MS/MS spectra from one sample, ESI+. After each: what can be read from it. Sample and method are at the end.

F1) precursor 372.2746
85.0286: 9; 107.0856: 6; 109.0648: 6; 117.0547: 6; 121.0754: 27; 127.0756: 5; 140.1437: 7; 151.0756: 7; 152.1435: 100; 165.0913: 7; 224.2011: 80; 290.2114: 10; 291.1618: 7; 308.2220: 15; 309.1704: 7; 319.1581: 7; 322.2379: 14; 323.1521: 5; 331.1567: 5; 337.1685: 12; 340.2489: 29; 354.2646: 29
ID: Unassigned. Retention time: 421 s.

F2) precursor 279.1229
83.0494: 20 <C5H7O+>; 97.0649: 26 <C6H9O+>; 141.0548: 54 <C7H9O3+>; 145.1013: 19 <C11H13+>; 149.0600: 30 <C9H9O2+>; 159.1171: 33 <C12H15+>; 173.0964: 23 <C12H13O+>; 187.1119: 36 <C13H15O+ loss of C2H4O4>; 189.0911: 36 <C12H13O2+ loss of C3H6O3>; 193.0498: 33 <C10H9O4+ loss of C5H10O>; 205.1222: 25 <C13H17O2+ loss of C2H2O3>; 215.1071: 92 <C14H15O2+ loss of CH2O2 + H2O>; 215.1413: 20; 219.1019: 23 <C13H15O3+ loss of C2H4O2>; 219.1377: 22; 233.1176: 84 <C14H17O3+ loss of CH2O2>; 233.1532: 23; 243.1020: 67 <C15H15O3+ loss of 2 H2O>; 261.1128: 100 <C15H17O4+ loss of H2O>; 261.1490: 42; 262.1441: 36; 279.1233: 66 <C15H19O5+ (precursor)>
ID: Composition C15H19O5+; not identified further. Retention time: 386 s.

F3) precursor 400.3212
81.0701: 6 <C6H9+>; 93.0700: 4 <C7H9+>; 95.0855: 6 <C7H11+>; 105.0700: 5 <C8H9+>; 107.0857: 6 <C8H11+>; 109.1013: 4 <C8H13+>; 119.0856: 4 <C9H11+>; 121.1011: 3 <C9H13+>; 131.0858: 3 <C10H11+>; 133.1010: 4 <C10H13+>; 135.0805: 3 <C9H11O+>; 145.1013: 4 <C11H13+>; 147.1170: 3 <C11H15+>; 157.1011: 4 <C12H13+>; 159.1173: 5 <C12H15+>; 161.1329: 3 <C12H17+>; 302.2483: 24 <C20H32NO+ loss of C6H10O>; 347.1862: 4; 359.1846: 4; 365.1998: 5; 382.3111: 19 <C26H40NO+ loss of H2O>; 400.3227: 100 <C26H42NO2+ (precursor)>
ID: Composition C26H42NO2+; not identified further. Retention time: 462 s.

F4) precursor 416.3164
81.0701: 2 <C6H9+>; 95.0858: 1 <C7H11+>; 160.1123: 6 <C11H14N+>; 184.1121: 2 <C13H14N+>; 186.1280: 25 <C13H16N+>; 188.1438: 2 <C13H18N+>; 200.1435: 2 <C14H18N+>; 212.1433: 3 <C15H18N+>; 214.1595: 1 <C15H20N+>; 215.1662: 2; 226.1594: 11 <C16H20N+>; 228.1751: 2 <C16H22N+>; 317.1739: 2; 335.1483: 2; 345.1688: 1; 353.1582: 2; 363.1789: 3; 380.2961: 2 <C26H38NO+ loss of 2 H2O>; 381.1522: 2; 381.1911: 2; 398.3091: 2; 416.3145: 100 <C26H42NO3+ (precursor)>
ID: Composition C26H42NO3+; not identified further. Retention time: 380 s.

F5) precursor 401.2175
79.0545: 10 <C6H7+>; 81.0701: 10 <C6H9+>; 83.0857: 100 <C6H11+>; 93.0700: 13 <C7H9+>; 95.0856: 8 <C7H11+>; 97.1013: 60 <C7H13+>; 107.0856: 19 <C8H11+>; 111.0806: 46 <C7H11O+>; 121.0649: 6 <C8H9O+>; 125.0962: 72 <C8H13O+>; 129.0910: 10 <C7H13O2+>; 135.0806: 9 <C9H11O+>; 139.0754: 9 <C8H11O2+>; 153.0912: 8 <C9H13O2+>; 157.0863: 21 <C8H13O3+>; 171.1018: 10 <C9H15O3+>; 175.0968: 59 <C8H15O4+>; 189.1124: 51 <C9H17O4+>; 213.1120: 36 <C11H17O4+>; 227.1277: 42 <C12H19O4+>; 383.2105: 14; 401.2162: 68 <C20H33O8+ (precursor)>
ID: Best ion formula, uncertain: C20H33O8+. Retention time: 449 s.

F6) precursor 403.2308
93.0700: 3 <C7H9+>; 95.0856: 3 <C7H11+>; 107.0857: 3 <C8H11+>; 109.0647: 3 <C7H9O+>; 119.0858: 3 <C9H11+>; 135.0807: 3 <C9H11O+>; 145.1013: 3 <C11H13+>; 147.0808: 3 <C10H11O+>; 157.1015: 3 <C12H13+>; 161.0962: 3 <C11H13O+>; 169.1013: 3 <C13H13+>; 173.0961: 3 <C12H13O+>; 273.1685: 3 <C12H26NaO5+>; 311.1648: 3; 331.1730: 28 <C14H28NaO7+ loss of C4H8O>; 339.1598: 5; 345.1902: 3; 357.1704: 6; 367.1537: 3; 385.1626: 7; 385.2041: 3; 403.2306: 100 <C18H36NaO8+ (precursor)>
ID: Ion C18H36NaO8+, likely [M+Na]+ of C18H36O8; structure open. Class: Fatty Acyls. Another ion of the same compound would help confirm this. Retention time: 365 s.

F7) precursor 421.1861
93.0700: 23 <C7H9+>; 95.0491: 23 <C6H7O+>; 95.0857: 22 <C7H11+>; 99.0442: 29 <C5H7O2+>; 107.0856: 25 <C8H11+>; 109.0649: 24 <C7H9O+>; 133.1013: 21 <C10H13+>; 157.1015: 21 <C12H13+>; 183.1017: 21 <C10H15O3+>; 201.1124: 72 <C10H17O4+>; 245.1370: 28; 269.1539: 22 <C18H21O2+>; 297.1493: 23 <C19H21O3+>; 311.1646: 30 <C20H23O3+>; 315.1597: 22 <C19H23O4+>; 339.1597: 35 <C21H23O4+ loss of CH6O4>; 343.1545: 22 <C20H23O5+ loss of C2H6O3>; 357.1705: 49 <C21H25O5+ loss of CH2O2 + H2O>; 375.1839: 28; 385.1648: 38 <C22H25O6+ loss of 2 H2O>; 403.1760: 53 <C22H27O7+ loss of H2O>; 421.1879: 100 <C22H29O8+ (precursor)>
ID: Ion C22H29O8+, likely [M+H]+ of C22H28O8; structure open. Retention time: 350 s.
Candidates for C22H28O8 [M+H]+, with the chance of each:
CC1CC12C(=O)C1=C(C(=O)C2O)C2(C)CCCC(C)(CC(=O)O)C2C(O)C1OC=O 10%
other 90%

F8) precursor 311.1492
107.0856: 30 <C8H11+>; 109.0649: 37 <C7H9O+>; 119.0857: 37 <C9H11+>; 123.0805: 28 <C8H11O+>; 127.0754: 30 <C7H11O2+>; 145.1012: 35 <C11H13+>; 149.0963: 30 <C10H13O+>; 159.1171: 36 <C12H15+>; 177.0912: 28 <C11H13O2+>; 187.1119: 43 <C13H15O+>; 191.1066: 36 <C12H15O2+>; 201.1274: 36 <C14H17O+>; 205.1226: 48 <C13H17O2+>; 215.1070: 31; 219.1380: 48 <C14H19O2+ loss of C2H4O4>; 229.1226: 47 <C15H17O2+ loss of CH6O4>; 233.1173: 79 <C14H17O3+ loss of C2H6O3>; 247.1331: 84 <C15H19O3+ loss of CH2O2 + H2O>; 265.1427: 52 <C15H21O4+ loss of CH2O2>; 275.1282: 84 <C16H19O4+ loss of 2 H2O>; 293.1389: 100 <C16H21O5+ loss of H2O>; 311.1461: 49 <C16H23O6+ (precursor)>
ID: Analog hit: artemisinin | CC1CCC2C(C)C(=O)OC3OC4(C)CCC1C32OO4 | [M+H-H2O]+ | delta +46.0055 | +CH2O2. That gives C16H23O6+. The scaffold is a hypothesis. Retention time: 347 s.

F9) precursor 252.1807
87.0441: 3; 89.0597: 3; 101.0961: 3; 103.0753: 8 <C5H11O2+>; 117.0546: 100 <C5H9O3+>; 119.0702: 2; 179.0914: 11 <C7H15O5+ loss of C4H11N>; 235.1540: 10 <C11H23O5+ loss of NH3>
ID: Composition C11H26NO5+; not identified further. Class: Carboxylic acids and derivatives. Retention time: 421 s.

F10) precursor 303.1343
107.0856: 3; 143.0859: 3; 145.1013: 3; 157.1013: 3; 171.1169: 3; 197.1328: 3; 212.1071: 4 <C14H14NO+ loss of C2H5NO3>; 214.1241: 3; 215.0845: 3; 228.0882: 3; 229.0977: 3; 229.1347: 18 <C14H17N2O+ loss of C2H2O3>; 239.1429: 3; 243.1134: 17 <C14H15N2O2+ loss of C2H4O2>; 243.1386: 3; 247.0968: 4; 257.1290: 100 <C15H17N2O2+ loss of CH2O2>; 257.1527: 6; 259.1443: 3; 285.1234: 63 <C16H17N2O3+ loss of H2O>; 285.1500: 6; 303.1316: 18 <C16H19N2O4+ (precursor)>
ID: Composition C16H19N2O4+; not identified further. Retention time: 354 s.

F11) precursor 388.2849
79.0544: 2 <C6H7+>; 81.0700: 1; 93.0700: 2; 95.0855: 2; 105.0699: 2; 107.0856: 4 <C8H11+>; 119.0856: 2 <C9H11+>; 121.1011: 2 <C9H13+>; 133.1011: 1; 138.1280: 1; 145.1012: 1; 147.1169: 2 <C11H15+>; 159.1174: 1; 214.1590: 1; 229.1823: 2; 285.2619: 3; 326.2841: 1; 342.2794: 44 <C23H36NO+ loss of CH2O2>; 347.1471: 1; 353.1592: 2; 370.2760: 2; 388.2853: 100 <C24H38NO3+ (precursor)>
ID: Ion C24H38NO3+, likely [M+H]+ of C24H37NO3; structure open. Retention time: 413 s.

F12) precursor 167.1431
79.0544: 3 <C6H7+ loss of C5H12O>; 81.0701: 8 <C6H9+ loss of C5H10O>; 83.0857: 10 <C6H11+ loss of C5H8O>; 84.9598: 43; 85.0649: 55 <C5H9O+ loss of C6H10>; 93.0699: 8 <C7H9+ loss of C4H10O>; 95.0855: 7 <C7H11+ loss of C4H8O>; 97.0649: 3; 102.9703: 11; 107.0856: 26 <C8H11+ loss of C3H8O>; 109.0648: 3 <C7H9O+ loss of C4H10>; 109.1012: 15 <C8H13+ loss of C3H6O>; 111.0805: 4 <C7H11O+ loss of C4H8>; 120.9809: 6; 121.1012: 20 <C9H13+ loss of C2H6O>; 123.1168: 71 <C9H15+ loss of C2H4O>; 125.0960: 3; 139.1117: 3 <C9H15O+ loss of C2H4>; 143.9968: 5; 149.0962: 6; 149.1326: 22 <C11H17+ loss of H2O>; 167.1431: 100 <C11H19O+ (precursor)>
ID: Composition C11H19O+; not identified further. Retention time: 439 s.
Candidates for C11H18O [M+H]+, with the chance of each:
2,6,6-Trimethyl-1-cyclohexene-1-acetaldehyde, CC1=C(CC=O)C(C)(C)CCC1 24%
other 76%

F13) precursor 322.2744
84.0809: 9 <C5H10N+>; 101.0599: 19 <C5H9O2+>; 112.0758: 10 <C6H10NO+>; 116.0706: 9 <C5H10NO2+>; 118.0864: 43 <C5H12NO2+>; 130.0864: 31 <C6H12NO2+>; 166.1592: 9 <C11H20N+>; 184.1335: 42 <C10H18NO2+>; 186.1491: 28 <C10H20NO2+>; 198.1495: 13 <C11H20NO2+>; 203.1067: 6; 252.1962: 36 <C15H26NO2+ loss of C5H10>; 254.2117: 60 <C15H28NO2+ loss of C5H8>; 258.1559: 5; 259.1693: 5; 276.1659: 6; 287.1643: 11; 304.1601: 9; 304.1947: 7; 305.1383: 5; 305.1748: 22; 322.2742: 100 <C20H36NO2+ (precursor)>
ID: Composition C20H36NO2+; not identified further. Retention time: 448 s.

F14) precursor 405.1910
95.0492: 16 <C6H7O+>; 95.0857: 19 <C7H11+>; 105.0700: 18 <C8H9+>; 107.0858: 23 <C8H11+>; 109.0650: 20 <C7H9O+>; 114.0677: 23; 119.0857: 23 <C9H11+>; 133.1014: 19 <C10H13+>; 135.0807: 21 <C9H11O+>; 145.1013: 17 <C11H13+>; 157.1014: 19 <C12H13+>; 281.1543: 18 <C19H21O2+>; 295.1698: 17 <C20H23O2+>; 299.1648: 17 <C19H23O3+>; 313.1808: 17 <C20H25O3+ loss of C2H4O4>; 323.1647: 25 <C21H23O3+ loss of CH6O4>; 327.1596: 17 <C20H23O4+ loss of C2H6O3>; 341.1757: 41 <C21H25O4+ loss of CH2O2 + H2O>; 359.1862: 26 <C21H27O5+ loss of CH2O2>; 369.1698: 31 <C22H25O5+ loss of 2 H2O>; 387.1819: 42 <C22H27O6+ loss of H2O>; 405.1915: 100 <C22H29O7+ (precursor)>
ID: Ion C22H29O7+, likely [M+H]+ of C22H28O7; structure open. Retention time: 397 s.

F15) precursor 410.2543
85.0650: 6 <C5H9O+>; 115.0756: 8 <C6H11O2+>; 177.0912: 7 <C11H13O2+>; 189.1276: 9 <C13H17O+>; 213.1277: 17 <C15H17O+>; 215.1450: 6; 217.1229: 12 <C14H17O2+>; 231.1383: 51 <C15H19O2+>; 241.1227: 10; 259.1333: 81; 263.1645: 10 <C16H23O3+>; 277.1438: 9 <C16H21O4+>; 291.1594: 100 <C17H23O4+>; 329.1747: 6 <C20H25O4+ loss of C2H11NO2>; 347.1482: 5; 357.1700: 6; 375.1426: 7; 375.1810: 10; 378.2287: 8 <C21H32NO5+ loss of CH4O>; 392.2461: 22; 393.1470: 6; 393.1978: 6
ID: Composition C22H36NO6+; not identified further. Class: Prenol lipids. Retention time: 385 s.

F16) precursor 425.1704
93.0701: 7 <C7H9+>; 95.0493: 8 <C6H7O+>; 95.0856: 8 <C7H11+>; 107.0856: 9 <C8H11+>; 109.0650: 8 <C7H9O+>; 109.1013: 9 <C8H13+>; 119.0856: 8 <C9H11+>; 121.1013: 7 <C9H13+>; 133.1012: 8 <C10H13+>; 135.0807: 7 <C9H11O+>; 149.0964: 9 <C10H13O+>; 207.0922: 11 <C14H11N2+>; 243.1132: 13 <C14H15N2O2+>; 305.1287: 15 <C19H17N2O2+>; 311.1388: 17 <C18H19N2O3+>; 323.1393: 67 <C19H19N2O3+>; 337.1555: 13 <C20H21N2O3+ loss of C3H4O3>; 361.1558: 8 <C22H21N2O3+ loss of CH2O2 + H2O>; 365.1499: 100 <C21H21N2O4+ loss of C2H4O2>; 383.1606: 35 <C21H23N2O5+ loss of C2H2O>; 407.1584: 25; 425.1727: 27 <C23H25N2O6+ (precursor)>
ID: Ion C23H25N2O6+, likely [M+H]+ of C23H24N2O6; structure open. Retention time: 470 s.

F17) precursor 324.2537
83.0858: 2; 126.0914: 5 <C7H12NO+>; 127.0950: 4; 171.1171: 2; 192.0782: 4; 199.1123: 2; 246.2221: 7 <C17H28N+ loss of C2H6O3>; 260.1350: 3; 261.1492: 3; 264.2326: 21 <C17H30NO+ loss of C2H4O2>; 274.2167: 11 <C18H28NO+ loss of CH6O2>; 278.1435: 2; 289.1072: 7; 289.1432: 4; 292.1223: 3; 292.1737: 4; 292.2274: 100 <C18H30NO2+ loss of CH4O>; 306.1370: 4; 306.1728: 5; 307.1179: 3; 307.1546: 5; 324.2537: 54 <C19H34NO3+ (precursor)>
ID: Composition C19H34NO3+; not identified further. Retention time: 347 s.

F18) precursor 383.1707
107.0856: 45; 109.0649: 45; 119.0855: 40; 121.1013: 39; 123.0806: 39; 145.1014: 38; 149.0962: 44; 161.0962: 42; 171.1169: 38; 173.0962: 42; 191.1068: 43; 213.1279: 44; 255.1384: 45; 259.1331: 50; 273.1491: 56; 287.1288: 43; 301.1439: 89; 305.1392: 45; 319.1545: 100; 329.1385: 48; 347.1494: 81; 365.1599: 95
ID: No confident match or formula. Retention time: 348 s.

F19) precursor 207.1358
93.0699: 5 <C7H9+>; 105.0699: 12 <C8H9+>; 107.0856: 11 <C8H11+>; 109.0648: 5 <C7H9O+ loss of C4H11NaO>; 119.0856: 18 <C9H11+ loss of C2H9NaO2>; 121.1012: 10 <C9H13+ loss of C2H7NaO2>; 123.0804: 7 <C8H11O+ loss of C3H9NaO>; 133.1012: 11 <C10H13+ loss of CH7NaO2>; 145.1012: 6; 147.0805: 9; 147.1168: 26 <C11H15+ loss of H5NaO2>; 149.0962: 8; 149.1325: 21 <C11H17+ loss of H3NaO2>; 151.0754: 6; 161.0962: 8; 161.1326: 12; 165.1275: 6 <C11H17O+ loss of H3NaO>; 183.1016: 8; 189.0913: 6; 189.1274: 21; 189.1636: 6; 207.1365: 100 <C11H20NaO2+ (precursor)>
ID: Composition C11H20NaO2+; not identified further. Another ion of the same compound would help confirm this. Retention time: 440 s.

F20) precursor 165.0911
91.0542: 3; 119.0855: 26 <C9H11+ loss of CH2O2>; 123.0803: 3; 132.0568: 2; 147.0803: 100 <C10H11O+ loss of H2O>; 165.0909: 50 <C10H13O2+ (precursor)>
ID: Composition C10H13O2+; not identified further. Retention time: 473 s.

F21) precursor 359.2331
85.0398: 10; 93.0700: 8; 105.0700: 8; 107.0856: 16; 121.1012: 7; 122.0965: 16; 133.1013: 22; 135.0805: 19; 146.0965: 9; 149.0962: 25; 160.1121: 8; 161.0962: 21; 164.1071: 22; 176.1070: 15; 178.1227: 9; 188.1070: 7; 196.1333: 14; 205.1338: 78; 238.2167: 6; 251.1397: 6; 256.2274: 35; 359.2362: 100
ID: Unassigned. Retention time: 337 s.

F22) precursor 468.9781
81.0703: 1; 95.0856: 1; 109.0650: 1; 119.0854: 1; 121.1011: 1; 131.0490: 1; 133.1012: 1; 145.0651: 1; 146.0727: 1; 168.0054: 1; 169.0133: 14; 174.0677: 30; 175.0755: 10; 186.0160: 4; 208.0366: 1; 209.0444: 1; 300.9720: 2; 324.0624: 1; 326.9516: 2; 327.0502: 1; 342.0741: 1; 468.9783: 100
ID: Not annotated. Retention time: 491 s.

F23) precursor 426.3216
81.0700: 4 <C6H9+>; 88.0394: 5 <C3H6NO2+>; 93.0699: 3; 95.0855: 6 <C7H11+>; 101.0598: 100 <C5H9O2+>; 107.0856: 5 <C8H11+>; 109.1012: 7 <C8H13+>; 117.0910: 3; 119.0855: 3; 121.1012: 4; 133.1013: 2; 135.1170: 2; 137.0961: 12 <C9H13O+>; 159.1019: 3; 170.1176: 5 <C9H16NO2+>; 330.2794: 3; 348.2900: 7 <C22H38NO2+ loss of C2H6O3>; 366.3006: 7 <C22H40NO3+ loss of C2H4O2>; 372.2898: 2; 390.3000: 3; 408.3110: 8 <C24H42NO4+ loss of H2O>; 426.3216: 79 <C24H44NO5+ (precursor)>
ID: Composition C24H44NO5+; not identified further. Retention time: 476 s.

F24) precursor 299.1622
83.0857: 33 <C6H11+>; 93.0699: 2; 98.9843: 20 <H4O4P+>; 101.0962: 56 <C6H13O+>; 107.0856: 3; 119.0857: 2; 123.0805: 2; 125.0000: 7; 143.0105: 17 <C2H8O5P+>; 147.0805: 2; 161.0963: 2; 175.1120: 2; 199.0732: 100 <C6H16O5P+>; 203.1068: 3; 217.1225: 3; 221.1156: 2; 235.1319: 4; 243.0999: 2 <C8H20O6P+ loss of C4H8>; 263.1271: 3; 281.1356: 3; 299.1624: 35 <C12H28O6P+ (precursor)>
ID: Level 3: C12H27O6P | [M+H]+ | Bis(2-butoxyethyl) hydrogen phosphate or isomer | CCCCOCCOP(=O)(O)OCCOCCCC. Retention time: 363 s.

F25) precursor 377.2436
85.0650: 8 <C5H9O+>; 93.0700: 6 <C7H9+>; 95.0857: 6 <C7H11+>; 107.0856: 8 <C8H11+>; 109.0649: 6 <C7H9O+>; 119.0856: 7 <C9H11+>; 121.1012: 6 <C9H13+>; 133.1012: 7 <C10H13+>; 145.1013: 7 <C11H13+>; 215.1274: 7 <C11H19O4+>; 267.1382: 6 <C18H19O2+>; 285.1487: 7 <C18H21O3+ loss of C3H12N2O>; 313.1438: 9; 313.1798: 8 <C20H25O3+ loss of CH8N2O>; 327.2069: 14 <C20H27N2O2+ loss of CH6O2>; 331.1541: 10; 341.1380: 6; 341.1754: 7; 359.1489: 13; 359.1872: 8; 359.2330: 48 <C21H31N2O3+ loss of H2O>; 377.2440: 100 <C21H33N2O4+ (precursor)>
ID: Ion C21H33N2O4+, likely [M+H]+ of C21H32N2O4; structure open. Retention time: 390 s.

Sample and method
Source given for the study: environmental samples
Acquired on: Q Exactive
Study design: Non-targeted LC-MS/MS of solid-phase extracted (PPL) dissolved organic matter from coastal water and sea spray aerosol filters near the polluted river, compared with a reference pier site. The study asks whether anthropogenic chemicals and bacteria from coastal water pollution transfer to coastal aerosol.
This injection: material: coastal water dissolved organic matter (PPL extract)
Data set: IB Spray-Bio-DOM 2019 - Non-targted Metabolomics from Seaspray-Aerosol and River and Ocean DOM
